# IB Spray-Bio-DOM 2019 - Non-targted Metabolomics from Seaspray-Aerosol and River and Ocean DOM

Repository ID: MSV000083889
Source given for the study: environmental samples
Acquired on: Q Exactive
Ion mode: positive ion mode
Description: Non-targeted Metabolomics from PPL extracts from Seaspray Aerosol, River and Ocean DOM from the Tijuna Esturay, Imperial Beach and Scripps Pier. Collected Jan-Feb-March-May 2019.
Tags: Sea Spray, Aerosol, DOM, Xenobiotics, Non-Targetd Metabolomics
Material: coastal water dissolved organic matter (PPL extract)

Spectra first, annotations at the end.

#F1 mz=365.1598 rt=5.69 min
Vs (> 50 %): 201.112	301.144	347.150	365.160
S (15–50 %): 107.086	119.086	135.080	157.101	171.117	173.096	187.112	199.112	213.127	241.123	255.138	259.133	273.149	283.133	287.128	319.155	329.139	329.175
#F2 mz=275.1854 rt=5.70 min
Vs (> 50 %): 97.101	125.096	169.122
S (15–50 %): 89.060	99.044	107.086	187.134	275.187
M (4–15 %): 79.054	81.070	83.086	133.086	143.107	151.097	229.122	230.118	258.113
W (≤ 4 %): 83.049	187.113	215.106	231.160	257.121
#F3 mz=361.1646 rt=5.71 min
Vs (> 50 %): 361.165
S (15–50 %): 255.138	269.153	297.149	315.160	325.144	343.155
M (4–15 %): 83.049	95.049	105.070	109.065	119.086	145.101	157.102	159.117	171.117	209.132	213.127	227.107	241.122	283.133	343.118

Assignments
F1 (365.1598): Likely formula C19H24O7 ([M+H]+, ion C19H25O7+).
Peaks:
365.160 = C19H25O7+ precursor
347.150 = C19H23O6+ loss of H2O
329.139 = C19H21O5+ loss of 2 H2O
319.155 = C18H23O5+ loss of CH2O2
301.144 = C18H21O4+ loss of CH2O2 + H2O
287.128 = C17H19O4+ loss of C2H6O3
283.133 = C18H19O3+ loss of CH6O4
273.149 = C17H21O3+ loss of C2H4O4
259.133 = C16H19O3+ loss of C3H6O4
255.138 = C17H19O2+ loss of C2H6O5
241.123 = C16H17O2+ loss of C3H8O5
213.127 = C15H17O+ loss of C4H8O6
201.112 = C10H17O4+ loss of C9H8O3
199.112 = C14H15O+ loss of C5H10O6
187.112 = C13H15O+ loss of C6H10O6
173.096 = C12H13O+ loss of C7H12O6
171.117 = C13H15+ loss of C6H10O7
157.101 = C12H13+
135.080 = C9H11O+
119.086 = C9H11+
107.086 = C8H11+
F2 (275.1854): Ion formula C14H27O5+; adduct and structure open. Class: Fatty Acyls. Estimated probability 1.00.
Peaks:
275.187 = C14H27O5+ precursor
187.134 = C10H19O3+ loss of C4H8O2
169.122 = C10H17O2+ loss of C4H10O3
151.097 = C6H15O4+ loss of C8H12O
143.107 = C8H15O2+ loss of C6H12O3
133.086 = C6H13O3+ loss of C8H14O2
125.096 = C8H13O+ loss of C6H14O4
107.086 = C8H11+ loss of C6H16O5
99.044 = C5H7O2+ loss of C9H20O3
97.101 = C7H13+ loss of C7H14O5
89.060 = C4H9O2+ loss of C10H18O3
83.086 = C6H11+ loss of C8H16O5
81.070 = C6H9+ loss of C8H18O5
79.054 = C6H7+ loss of C8H20O5
F3 (361.1646): Ion formula C20H25O6+; adduct and structure open.
Peaks:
361.165 = C20H25O6+ precursor
343.155 = C20H23O5+ loss of H2O
325.144 = C20H21O4+ loss of 2 H2O
315.160 = C19H23O4+ loss of CH2O2
297.149 = C19H21O3+ loss of CH2O2 + H2O
283.133 = C18H19O3+ loss of C2H6O3
269.153 = C18H21O2+ loss of C2H4O4
255.138 = C17H19O2+ loss of C3H6O4
241.122 = C16H17O2+ loss of C4H8O4
227.107 = C15H15O2+ loss of C5H10O4
213.127 = C15H17O+ loss of C5H8O5
209.132 = C16H17+ loss of C4H8O6
171.117 = C13H15+ loss of C7H10O6
159.117 = C12H15+
157.102 = C12H13+
145.101 = C11H13+
119.086 = C9H11+
109.065 = C7H9O+
105.070 = C8H9+
95.049 = C6H7O+
83.049 = C5H7O+
